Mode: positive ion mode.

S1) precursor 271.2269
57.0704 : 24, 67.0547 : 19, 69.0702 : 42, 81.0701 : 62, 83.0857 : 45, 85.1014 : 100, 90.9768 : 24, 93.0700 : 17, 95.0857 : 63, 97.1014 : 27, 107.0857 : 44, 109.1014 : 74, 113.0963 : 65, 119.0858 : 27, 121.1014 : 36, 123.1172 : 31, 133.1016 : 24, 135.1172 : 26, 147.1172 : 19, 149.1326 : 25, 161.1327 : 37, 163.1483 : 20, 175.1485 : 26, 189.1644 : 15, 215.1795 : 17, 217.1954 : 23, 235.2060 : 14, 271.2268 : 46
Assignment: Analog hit: FA 18:2;O | [M+H]+ | delta -26.0157 | -C2H2. 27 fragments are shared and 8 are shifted. So [M+H]+ of C16H30O3. The scaffold is a hypothesis. It comes off at 5.5 min.
Assigned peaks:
  271.2268 = C16H31O3+ (precursor)
  235.2060 = C16H27O+ loss of 2 H2O
  217.1954 = C16H25+ loss of 3 H2O
  149.1326 = C11H17+
  147.1172 = C11H15+
  135.1172 = C10H15+
  133.1016 = C10H13+
  123.1172 = C9H15+
  121.1014 = C9H13+
  119.0858 = C9H11+
  113.0963 = C7H13O+
  109.1014 = C8H13+
  107.0857 = C8H11+
  97.1014 = C7H13+
  95.0857 = C7H11+
  93.0700 = C7H9+
  85.1014 = C6H13+
  83.0857 = C6H11+
  81.0701 = C6H9+
  69.0702 = C5H9+
  67.0547 = C5H7+
  57.0704 = C4H9+

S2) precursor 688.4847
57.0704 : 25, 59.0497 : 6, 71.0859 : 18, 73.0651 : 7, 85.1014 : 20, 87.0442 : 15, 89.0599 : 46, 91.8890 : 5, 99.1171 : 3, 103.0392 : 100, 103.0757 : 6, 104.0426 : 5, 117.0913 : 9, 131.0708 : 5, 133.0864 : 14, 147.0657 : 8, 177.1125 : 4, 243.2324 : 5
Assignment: C33H70NO13+; most likely C33H66O13 as [M+NH4]+. No structure assigned. It comes off at 5.6 min.
Assigned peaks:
  243.2324 = C15H31O2+
  177.1125 = C8H17O4+
  147.0657 = C6H11O4+
  133.0864 = C6H13O3+
  131.0708 = C6H11O3+
  117.0913 = C6H13O2+
  103.0757 = C5H11O2+
  103.0392 = C4H7O3+
  89.0599 = C4H9O2+
  87.0442 = C4H7O2+
  85.1014 = C6H13+
  73.0651 = C4H9O+
  71.0859 = C5H11+
  59.0497 = C3H7O+
  57.0704 = C4H9+
Candidates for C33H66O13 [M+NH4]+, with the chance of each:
  CCCCCCCCCCCOCCOCCOCCOCCOCCOCCOCCOCCOCCOCCOCC(=O)O (in silico), p=19%
  not listed, p=81%

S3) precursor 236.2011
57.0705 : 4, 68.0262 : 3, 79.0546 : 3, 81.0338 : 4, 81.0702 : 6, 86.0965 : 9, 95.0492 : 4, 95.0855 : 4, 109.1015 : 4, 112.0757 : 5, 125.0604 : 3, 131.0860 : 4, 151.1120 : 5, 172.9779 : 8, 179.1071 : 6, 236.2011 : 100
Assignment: Lipid FA 10:2 amide of piperidine (C15H25NO, [M+H]+); chains and positions are not fixed. It comes off at 5.4 min.
Assigned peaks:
  236.2011 = C15H26NO+ (precursor)
  151.1120 = C10H15O+ loss of C5H11N
  112.0757 = C6H10NO+
  109.1015 = C8H13+
  95.0855 = C7H11+
  95.0492 = C6H7O+
  86.0965 = C5H12N+
  81.0702 = C6H9+
  81.0338 = C5H5O+
  79.0546 = C6H7+
  57.0705 = C4H9+

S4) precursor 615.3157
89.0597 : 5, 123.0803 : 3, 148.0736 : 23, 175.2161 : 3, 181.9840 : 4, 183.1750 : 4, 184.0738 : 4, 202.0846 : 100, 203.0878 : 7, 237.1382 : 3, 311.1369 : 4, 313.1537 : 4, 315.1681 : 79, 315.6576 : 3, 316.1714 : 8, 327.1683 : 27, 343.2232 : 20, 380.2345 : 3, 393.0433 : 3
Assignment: C33H44N4NaO6+; most likely C33H44N4O6 as [M+Na]+. No structure assigned. It comes off at 5.6 min.
Assigned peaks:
  343.2232 = C17H31N2O5+
  327.1683 = C17H24N2NaO3+
  315.1681 = C16H24N2NaO3+
  311.1369 = C16H20N2NaO3+
  202.0846 = C10H13NNaO2+
  184.0738 = C10H11NNaO+
  148.0736 = C7H11NNaO+
Candidates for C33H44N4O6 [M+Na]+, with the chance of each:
  C=CC1=C(C)C(Cc2[nH]c(CC3=C(CCC(=O)O)C(C)C(=CC4NC(=O)C(C)C4CC)N3)c(CCC(=O)O)c2C)NC1=O, p=14%
  not listed, p=86%

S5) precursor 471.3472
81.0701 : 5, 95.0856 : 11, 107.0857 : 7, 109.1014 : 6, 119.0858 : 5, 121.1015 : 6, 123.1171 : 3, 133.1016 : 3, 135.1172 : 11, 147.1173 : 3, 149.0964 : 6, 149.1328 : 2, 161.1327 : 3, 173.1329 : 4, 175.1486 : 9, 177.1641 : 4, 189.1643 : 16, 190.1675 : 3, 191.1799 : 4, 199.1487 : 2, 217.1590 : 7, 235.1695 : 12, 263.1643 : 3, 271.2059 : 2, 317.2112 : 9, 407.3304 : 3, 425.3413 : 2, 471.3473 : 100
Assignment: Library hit: enoxolone; C30H46O4; [M+H]+; CC1(C(=O)O)CCC2(C)CCC3(C)C(=CC(=O)C4C5(C)CCC(O)C(C)(C)C5CCC43C)C2C1. Alternative with the same formula: CC1(C(=O)O)CCC2(C)CCC3(C)C(=C2C1)CC(=O)C1C2(C)CCC(O)C(C)(C)C2CCC13C. It comes off at 5.7 min.
Assigned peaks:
  471.3473 = C30H47O4+ (precursor)
  425.3413 = C29H45O2+ loss of CH2O2
  407.3304 = C29H43O+ loss of CH2O2 + H2O
  317.2112 = C20H29O3+
  271.2059 = C19H27O+
  263.1643 = C16H23O3+
  235.1695 = C15H23O2+
  217.1590 = C15H21O+
  199.1487 = C15H19+
  191.1799 = C14H23+
  189.1643 = C14H21+
  177.1641 = C13H21+
  175.1486 = C13H19+
  173.1329 = C13H17+
  161.1327 = C12H17+
  149.1328 = C11H17+
  149.0964 = C10H13O+
  147.1173 = C11H15+
  135.1172 = C10H15+
  133.1016 = C10H13+
  123.1171 = C9H15+
  121.1015 = C9H13+
  119.0858 = C9H11+
  109.1014 = C8H13+
  107.0857 = C8H11+
  95.0856 = C7H11+
  81.0701 = C6H9+

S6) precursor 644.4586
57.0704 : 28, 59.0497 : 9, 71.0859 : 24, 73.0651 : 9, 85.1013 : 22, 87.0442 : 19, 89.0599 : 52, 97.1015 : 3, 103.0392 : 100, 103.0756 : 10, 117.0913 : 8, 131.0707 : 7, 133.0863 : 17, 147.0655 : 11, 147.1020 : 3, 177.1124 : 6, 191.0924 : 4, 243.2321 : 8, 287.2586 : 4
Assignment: C31H66NO12+; most likely C31H62O12 as [M+NH4]+. No structure assigned. It comes off at 5.7 min.
Assigned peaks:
  287.2586 = C17H35O3+
  243.2321 = C15H31O2+
  177.1124 = C8H17O4+
  147.0655 = C6H11O4+
  133.0863 = C6H13O3+
  131.0707 = C6H11O3+
  117.0913 = C6H13O2+
  103.0756 = C5H11O2+
  103.0392 = C4H7O3+
  89.0599 = C4H9O2+
  87.0442 = C4H7O2+
  85.1013 = C6H13+
  73.0651 = C4H9O+
  71.0859 = C5H11+
  59.0497 = C3H7O+
  57.0704 = C4H9+
Candidates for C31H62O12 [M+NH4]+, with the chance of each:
  CCCCCCCCCCCOCCOCCOCCOCCOCCOCCOCCOCCOCCOCC(=O)O, p=49%
  not listed, p=51%

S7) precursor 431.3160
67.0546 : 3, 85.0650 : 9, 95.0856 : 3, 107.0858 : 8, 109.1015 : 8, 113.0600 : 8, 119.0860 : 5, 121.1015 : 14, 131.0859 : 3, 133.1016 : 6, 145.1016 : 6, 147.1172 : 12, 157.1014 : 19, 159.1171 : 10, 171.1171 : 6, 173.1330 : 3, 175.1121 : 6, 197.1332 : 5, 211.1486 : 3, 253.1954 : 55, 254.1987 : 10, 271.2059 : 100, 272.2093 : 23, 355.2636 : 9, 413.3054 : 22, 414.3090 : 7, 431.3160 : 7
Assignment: The ion is C27H43O4+. Likely class: Steroids and steroid derivatives. It comes off at 5.5 min.
Assigned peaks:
  431.3160 = C27H43O4+ (precursor)
  413.3054 = C27H41O3+ loss of H2O
  355.2636 = C24H35O2+ loss of C3H8O2
  271.2059 = C19H27O+
  253.1954 = C19H25+
  197.1332 = C15H17+
  175.1121 = C12H15O+
  171.1171 = C13H15+
  159.1171 = C12H15+
  157.1014 = C12H13+
  147.1172 = C11H15+
  145.1016 = C11H13+
  133.1016 = C10H13+
  121.1015 = C9H13+
  119.0860 = C9H11+
  113.0600 = C6H9O2+
  109.1015 = C8H13+
  107.0858 = C8H11+
  85.0650 = C5H9O+

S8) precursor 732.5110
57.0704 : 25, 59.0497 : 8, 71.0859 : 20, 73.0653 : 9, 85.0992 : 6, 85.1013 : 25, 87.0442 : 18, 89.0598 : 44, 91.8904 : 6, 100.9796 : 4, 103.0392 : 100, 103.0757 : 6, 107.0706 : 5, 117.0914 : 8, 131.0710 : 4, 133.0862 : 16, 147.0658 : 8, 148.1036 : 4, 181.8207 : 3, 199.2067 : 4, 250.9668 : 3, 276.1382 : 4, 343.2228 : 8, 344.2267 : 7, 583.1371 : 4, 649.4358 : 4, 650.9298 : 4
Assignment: C35H74NO14+; most likely C35H70O14 as [M+NH4]+. No structure assigned. It comes off at 5.6 min.
Assigned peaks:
  147.0658 = C6H11O4+
  133.0862 = C6H13O3+
  117.0914 = C6H13O2+
  107.0706 = C4H11O3+
  103.0757 = C5H11O2+
  103.0392 = C4H7O3+
  89.0598 = C4H9O2+
  87.0442 = C4H7O2+
  85.1013 = C6H13+
  73.0653 = C4H9O+
  71.0859 = C5H11+
  59.0497 = C3H7O+
  57.0704 = C4H9+
Candidates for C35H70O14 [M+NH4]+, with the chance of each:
  CCCCCCCCCCCOCCOCCOCCOCCOCCOCCOCCOCCOCCOCCOCCOCC(=O)O (in silico), p=16%
  CCCCCCCOCCOCCOCCOCCOCCOCCOCCOCCOCCOCCOCCOCC(=O)OC(C)(C)C, p=5%
  CCCCCCCCCCOCCOCCOCCOCCOCCOCCOCCOCCOCCOCCOCCOCC(=O)OC, p=4%
  not listed, p=75%

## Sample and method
Sample origin: Homo sapiens
MS platform: Q Exactive
Study design: Untargeted LC-MS metabolomics of stool samples from people with inflammatory bowel disease. The runs include solvent blanks and pooled QC mixes alongside the fecal samples. No intervention or comparison groups are defined.
Preparation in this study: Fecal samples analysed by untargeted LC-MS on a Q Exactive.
Clinical group: inflammatory bowel disease
Material: feces
Study: IBD Stool Samples Metabolomics
